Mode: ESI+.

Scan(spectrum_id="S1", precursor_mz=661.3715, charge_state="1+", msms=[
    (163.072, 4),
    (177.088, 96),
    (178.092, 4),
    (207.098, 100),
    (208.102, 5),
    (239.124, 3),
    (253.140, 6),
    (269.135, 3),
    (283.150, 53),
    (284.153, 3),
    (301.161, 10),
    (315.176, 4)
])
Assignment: Unknown. Observed at 331 s.

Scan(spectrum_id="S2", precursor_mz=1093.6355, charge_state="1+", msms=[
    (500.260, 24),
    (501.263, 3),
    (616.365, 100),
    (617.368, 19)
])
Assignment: No annotation. Observed at 332 s.

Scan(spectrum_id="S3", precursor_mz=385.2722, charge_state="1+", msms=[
    (67.054, 27, "C5H7+"),
    (69.070, 21, "C5H9+"),
    (81.070, 90, "C6H9+"),
    (83.049, 24, "C5H7O+"),
    (93.070, 65, "C7H9+"),
    (95.085, 94, "C7H11+"),
    (105.070, 39, "C8H9+"),
    (107.085, 100, "C8H11+"),
    (109.101, 65, "C8H13+"),
    (119.085, 52, "C9H11+"),
    (121.101, 73),
    (123.080, 23, "C8H11O+"),
    (123.116, 33, "C9H15+"),
    (131.085, 18, "C10H11+"),
    (133.101, 40, "C10H13+"),
    (135.116, 59, "C10H15+"),
    (145.101, 36, "C11H13+"),
    (147.116, 42, "C11H15+"),
    (149.132, 56, "C11H17+"),
    (151.075, 28, "C9H11O2+"),
    (157.101, 26, "C12H13+"),
    (159.116, 42, "C12H15+"),
    (161.132, 32, "C12H17+"),
    (163.148, 29, "C12H19+"),
    (171.116, 22, "C13H15+"),
    (173.132, 23, "C13H17+"),
    (185.132, 38, "C14H17+"),
    (189.127, 17, "C13H17O+"),
    (201.127, 23, "C14H17O+"),
    (203.143, 20, "C14H19O+"),
    (213.127, 28, "C15H17O+"),
    (215.179, 42, "C16H23+"),
    (231.137, 34, "C15H19O2+"),
    (349.251, 20, "C25H33O+ (loss of 2 H2O)"),
    (367.262, 47, "C25H35O2+ (loss of H2O)"),
    (385.272, 70, "C25H37O3+ (precursor)")
])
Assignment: The ion is C25H37O3+. Likely class: Prenol lipids. Observed at 334 s.

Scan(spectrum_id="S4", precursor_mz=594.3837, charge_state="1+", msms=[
    (58.065, 19, "C3H8N+"),
    (69.070, 4, "C5H9+"),
    (70.065, 7, "C4H8N+"),
    (86.060, 12, "C4H8NO+"),
    (86.096, 8, "C5H12N+"),
    (100.112, 31, "C6H14N+"),
    (114.055, 52, "C5H8NO2+"),
    (143.081, 7, "C6H11N2O2+"),
    (157.097, 30, "C7H13N2O2+"),
    (166.122, 7, "C10H16NO+"),
    (175.107, 11, "C7H15N2O3+"),
    (184.133, 7, "C10H18NO2+"),
    (186.112, 7, "C9H16NO3+"),
    (194.117, 100, "C11H16NO2+"),
    (195.121, 6),
    (199.144, 13, "C10H19N2O2+"),
    (211.143, 8, "C11H19N2O2+"),
    (212.127, 22, "C11H18NO3+"),
    (224.164, 5, "C13H22NO2+"),
    (255.170, 9, "C13H23N2O3+"),
    (257.149, 4),
    (271.165, 11, "C13H23N2O4+"),
    (283.164, 9, "C14H23N2O4+"),
    (325.211, 4, "C17H29N2O4+"),
    (340.222, 10, "C17H30N3O4+"),
    (368.254, 21, "C19H34N3O4+"),
    (396.248, 8, "C20H34N3O5+"),
    (439.290, 32, "C22H39N4O5+"),
    (440.293, 4),
    (453.306, 44, "C23H41N4O5+"),
    (454.309, 5),
    (467.285, 20, "C23H39N4O6+"),
    (481.300, 46, "C24H41N4O6+"),
    (482.303, 6),
    (566.389, 17, "C29H52N5O6+ (loss of CO)"),
    (594.384, 57, "C30H52N5O7+ (precursor)")
])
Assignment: C30H52N5O7+; most likely C30H51N5O7 as [M+H]+. No structure assigned. Observed at 335 s.
Candidates for C30H51N5O7 [M+H]+, with the chance of each: 0.10 Destruxin B, CCC(C)C1N=C(O)C2CCCN2C(=O)C(CC(C)C)OC(=O)CCN=C(O)C(C)N(C)C(=O)C(C(C)C)N(C)C1=O; 0.05 Bursaphelocide-B, CCC(C)C1N=C(O)C2CCCN2C(=O)C(C(C)CC)OC(=O)CCN=C(O)C(C)N(C)C(=O)C(C(C)C)N(C)C1=O; 0.85 not listed

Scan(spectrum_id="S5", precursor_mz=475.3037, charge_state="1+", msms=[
    (55.054, 25, "C4H7+"),
    (59.049, 34, "C3H7O+"),
    (69.070, 13, "C5H9+"),
    (71.049, 9, "C4H7O+"),
    (81.070, 36, "C6H9+"),
    (83.085, 68, "C6H11+"),
    (93.070, 8, "C7H9+"),
    (95.085, 16, "C7H11+"),
    (107.085, 14, "C8H11+"),
    (109.065, 17, "C7H9O+"),
    (109.101, 9, "C8H13+"),
    (121.101, 10),
    (123.117, 59, "C9H15+"),
    (127.075, 60, "C7H11O2+"),
    (133.101, 8, "C10H13+"),
    (135.116, 9, "C10H15+"),
    (159.116, 12, "C12H15+"),
    (161.096, 19, "C11H13O+"),
    (163.111, 10, "C11H15O+"),
    (177.127, 9, "C12H17O+"),
    (187.075, 12, "C12H11O2+"),
    (189.091, 22, "C12H13O2+"),
    (191.106, 40, "C12H15O2+"),
    (214.108, 9),
    (215.142, 15, "C15H19O+"),
    (217.122, 12, "C14H17O2+"),
    (221.116, 9, "C13H17O3+"),
    (231.137, 8, "C15H19O2+"),
    (243.137, 11, "C16H19O2+"),
    (285.220, 26, "C20H29O+"),
    (313.215, 100, "C21H29O2+"),
    (314.219, 15),
    (331.226, 43, "C21H31O3+"),
    (379.226, 10, "C25H31O3+ (loss of C3H12O3)"),
    (397.236, 15, "C25H33O4+ (loss of C3H10O2)"),
    (415.247, 9, "C25H35O5+ (loss of C3H8O)")
])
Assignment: The ion is C28H43O6+. Observed at 336 s.

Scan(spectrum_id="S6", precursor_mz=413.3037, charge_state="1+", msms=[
    (57.070, 4, "C4H9+"),
    (67.054, 10, "C5H7+"),
    (71.049, 7, "C4H7O+"),
    (81.070, 5, "C6H9+"),
    (85.065, 47, "C5H9O+"),
    (95.085, 6, "C7H11+"),
    (105.070, 5, "C8H9+"),
    (107.085, 5, "C8H11+"),
    (109.101, 4, "C8H13+"),
    (113.059, 31, "C6H9O2+"),
    (119.085, 5, "C9H11+"),
    (121.101, 7),
    (133.101, 5, "C10H13+"),
    (143.085, 10, "C11H11+"),
    (143.106, 5, "C8H15O2+"),
    (145.101, 9, "C11H13+"),
    (147.116, 8, "C11H15+"),
    (157.101, 9, "C12H13+"),
    (159.116, 10, "C12H15+"),
    (161.132, 6, "C12H17+"),
    (170.117, 5),
    (171.116, 8, "C13H15+"),
    (173.132, 6, "C13H17+"),
    (200.091, 4),
    (207.137, 5, "C13H19O2+"),
    (211.148, 5, "C16H19+"),
    (253.194, 100, "C19H25+"),
    (254.198, 13),
    (271.205, 62, "C19H27O+"),
    (272.208, 8),
    (281.225, 8, "C21H29+"),
    (283.241, 11, "C21H31+"),
    (299.236, 5, "C21H31O+"),
    (377.283, 8, "C27H37O+ (loss of 2 H2O)"),
    (395.293, 20, "C27H39O2+ (loss of H2O)"),
    (413.304, 43, "C27H41O3+ (precursor)")
])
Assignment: The ion is C27H41O3+. Likely class: Steroids and steroid derivatives. Observed at 342 s.

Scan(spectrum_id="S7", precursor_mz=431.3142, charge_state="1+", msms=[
    (67.054, 10, "C5H7+"),
    (81.070, 6, "C6H9+"),
    (85.065, 54, "C5H9O+"),
    (95.049, 7, "C6H7O+"),
    (95.085, 8, "C7H11+"),
    (105.070, 6, "C8H9+"),
    (107.085, 8, "C8H11+"),
    (113.059, 54, "C6H9O2+"),
    (115.075, 6, "C6H11O2+"),
    (119.085, 38, "C9H11+"),
    (121.101, 11),
    (133.065, 14, "C9H9O+"),
    (133.101, 6, "C10H13+"),
    (135.080, 14, "C9H11O+"),
    (145.101, 6, "C11H13+"),
    (147.116, 6, "C11H15+"),
    (159.116, 9, "C12H15+"),
    (161.132, 10, "C12H17+"),
    (171.116, 6, "C13H15+"),
    (214.107, 11),
    (215.179, 25, "C16H23+"),
    (251.179, 12),
    (253.194, 100, "C19H25+"),
    (254.198, 13),
    (269.189, 19, "C19H25O+"),
    (270.193, 7),
    (271.205, 33, "C19H27O+"),
    (283.241, 19, "C21H31+"),
    (355.262, 7, "C24H35O2+ (loss of C3H8O2)"),
    (377.283, 12, "C27H37O+ (loss of 3 H2O)"),
    (395.293, 40, "C27H39O2+ (loss of 2 H2O)"),
    (396.296, 7),
    (412.289, 9),
    (413.303, 86, "C27H41O3+ (loss of H2O)"),
    (414.308, 15),
    (431.314, 75, "C27H43O4+ (precursor)")
])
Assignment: Tentative composition C27H43O4+. Likely class: Steroids and steroid derivatives. Observed at 343 s.

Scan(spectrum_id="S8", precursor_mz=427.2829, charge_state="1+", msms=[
    (67.054, 12, "C5H7+"),
    (81.070, 9, "C6H9+"),
    (85.065, 43, "C5H9O+"),
    (91.054, 8, "C7H7+"),
    (93.070, 8, "C7H9+"),
    (95.085, 11, "C7H11+"),
    (105.070, 18, "C8H9+"),
    (113.059, 26, "C6H9O2+"),
    (119.085, 15, "C9H11+"),
    (123.080, 10, "C8H11O+"),
    (143.085, 24, "C11H11+"),
    (145.101, 9, "C11H13+"),
    (157.101, 9, "C12H13+"),
    (159.116, 9, "C12H15+"),
    (161.132, 54, "C12H17+"),
    (168.101, 23),
    (171.116, 9, "C13H15+"),
    (173.132, 8, "C13H17+"),
    (189.127, 11, "C13H17O+"),
    (209.132, 23, "C16H17+"),
    (214.107, 54),
    (233.189, 12, "C16H25O+"),
    (249.163, 32, "C19H21+"),
    (261.185, 11, "C17H25O2+"),
    (267.174, 100, "C19H23O+"),
    (268.177, 14),
    (269.189, 9, "C19H25O+"),
    (279.210, 11, "C21H27+"),
    (285.184, 23, "C19H25O2+"),
    (295.204, 10, "C21H27O+"),
    (297.220, 19, "C21H29O+"),
    (391.262, 24, "C27H35O2+ (loss of 2 H2O)"),
    (392.262, 8),
    (409.272, 52, "C27H37O3+ (loss of H2O)"),
    (410.272, 16),
    (427.281, 34, "C27H39O4+ (precursor)")
])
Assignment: The ion is C27H39O4+. Observed at 344 s.

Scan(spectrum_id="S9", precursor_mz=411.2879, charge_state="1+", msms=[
    (57.070, 4, "C4H9+"),
    (67.054, 12, "C5H7+"),
    (71.049, 4, "C4H7O+"),
    (85.065, 58, "C5H9O+"),
    (95.049, 4),
    (95.085, 3),
    (113.059, 41, "C6H9O2+"),
    (121.101, 3),
    (123.080, 4),
    (133.101, 3),
    (145.101, 8, "C11H13+"),
    (147.116, 4, "C11H15+"),
    (159.116, 10, "C12H15+"),
    (173.132, 4, "C13H17+"),
    (199.148, 7, "C15H19+"),
    (211.148, 5, "C16H19+"),
    (251.179, 14, "C19H23+"),
    (269.189, 100, "C19H25O+"),
    (270.193, 13),
    (281.225, 6, "C21H29+"),
    (297.220, 12, "C21H29O+"),
    (299.236, 10, "C21H31O+"),
    (353.246, 6, "C24H33O2+ (loss of C3H6O)"),
    (375.267, 5, "C27H35O+ (loss of 2 H2O)"),
    (393.277, 15, "C27H37O2+ (loss of H2O)"),
    (411.288, 27, "C27H39O3+ (precursor)")
])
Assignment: The ion is C27H39O3+. Observed at 345 s.

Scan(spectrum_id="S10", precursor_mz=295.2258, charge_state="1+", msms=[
    (55.054, 20, "C4H7+"),
    (67.054, 55, "C5H7+"),
    (69.070, 28, "C5H9+"),
    (71.085, 24, "C5H11+"),
    (79.054, 25, "C6H7+"),
    (81.070, 59, "C6H9+"),
    (83.085, 29, "C6H11+"),
    (91.054, 15, "C7H7+"),
    (93.070, 46, "C7H9+"),
    (95.049, 11, "C6H7O+"),
    (95.085, 44, "C7H11+"),
    (97.065, 12, "C6H9O+"),
    (97.101, 40, "C7H13+"),
    (99.080, 24, "C6H11O+"),
    (105.070, 20, "C8H9+"),
    (107.085, 43, "C8H11+"),
    (109.101, 43, "C8H13+"),
    (111.080, 14, "C7H11O+"),
    (119.085, 24, "C9H11+"),
    (121.101, 28),
    (125.096, 39, "C8H13O+"),
    (133.065, 43, "C9H9O+"),
    (133.101, 20, "C10H13+"),
    (135.117, 27, "C10H15+"),
    (137.096, 15, "C9H13O+"),
    (139.112, 13, "C9H15O+"),
    (147.116, 20, "C11H15+"),
    (149.132, 17, "C11H17+"),
    (151.111, 21, "C10H15O+"),
    (159.116, 15, "C12H15+"),
    (161.132, 21, "C12H17+"),
    (179.143, 12, "C12H19O+"),
    (189.112, 20),
    (259.205, 14, "C18H27O+ (loss of 2 H2O)"),
    (277.216, 100, "C18H29O2+ (loss of H2O)"),
    (295.227, 36, "C18H31O3+ (precursor)")
])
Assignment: The ion is C18H31O3+. Observed at 349 s.

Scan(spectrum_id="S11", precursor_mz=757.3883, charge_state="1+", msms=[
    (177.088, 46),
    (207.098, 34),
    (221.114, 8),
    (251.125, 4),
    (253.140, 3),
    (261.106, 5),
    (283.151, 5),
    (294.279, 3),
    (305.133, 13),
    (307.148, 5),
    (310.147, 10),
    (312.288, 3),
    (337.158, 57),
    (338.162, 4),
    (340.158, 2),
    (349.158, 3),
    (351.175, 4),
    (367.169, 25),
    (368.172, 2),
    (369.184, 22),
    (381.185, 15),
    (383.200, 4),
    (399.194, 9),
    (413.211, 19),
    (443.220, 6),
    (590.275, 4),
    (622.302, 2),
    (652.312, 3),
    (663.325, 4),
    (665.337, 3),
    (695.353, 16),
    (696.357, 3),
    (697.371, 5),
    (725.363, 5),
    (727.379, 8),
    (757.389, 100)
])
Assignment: Unassigned. Observed at 353 s.

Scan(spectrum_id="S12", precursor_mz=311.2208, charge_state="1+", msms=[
    (55.054, 10, "C4H7+"),
    (57.070, 5, "C4H9+"),
    (67.054, 13, "C5H7+"),
    (69.070, 7, "C5H9+"),
    (71.085, 9, "C5H11+"),
    (79.054, 8, "C6H7+"),
    (81.033, 11, "C5H5O+"),
    (81.070, 26, "C6H9+"),
    (83.049, 6, "C5H7O+"),
    (83.085, 15, "C6H11+"),
    (93.070, 9, "C7H9+"),
    (95.049, 14, "C6H7O+"),
    (95.085, 14, "C7H11+"),
    (97.101, 8, "C7H13+"),
    (99.080, 9, "C6H11O+"),
    (105.070, 7, "C8H9+"),
    (107.085, 14, "C8H11+"),
    (109.065, 37, "C7H9O+"),
    (109.101, 6, "C8H13+"),
    (111.080, 12, "C7H11O+"),
    (119.085, 7, "C9H11+"),
    (121.101, 8),
    (123.080, 6, "C8H11O+"),
    (125.096, 10, "C8H13O+"),
    (133.101, 6, "C10H13+"),
    (135.117, 5, "C10H15+"),
    (137.059, 66, "C8H9O2+"),
    (137.096, 8, "C9H13O+"),
    (145.101, 5, "C11H13+"),
    (147.116, 8, "C11H15+"),
    (165.127, 35, "C11H17O+"),
    (220.110, 6),
    (275.200, 22, "C18H27O2+ (loss of 2 H2O)"),
    (293.210, 100, "C18H29O3+ (loss of H2O)"),
    (294.213, 10),
    (294.278, 24)
])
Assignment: The ion is C18H31O4+. Observed at 354 s.

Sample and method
Sample origin: Alternaria
Acquired on: Q Exactive
Study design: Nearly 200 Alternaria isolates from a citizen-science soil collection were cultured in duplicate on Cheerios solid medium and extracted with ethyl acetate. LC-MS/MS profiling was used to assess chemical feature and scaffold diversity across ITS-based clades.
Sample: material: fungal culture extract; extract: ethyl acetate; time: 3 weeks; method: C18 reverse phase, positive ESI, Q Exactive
Dataset: Chemical and Genetic Fungal Diversity
Tags: LCMS, ALTERNARIA
Repository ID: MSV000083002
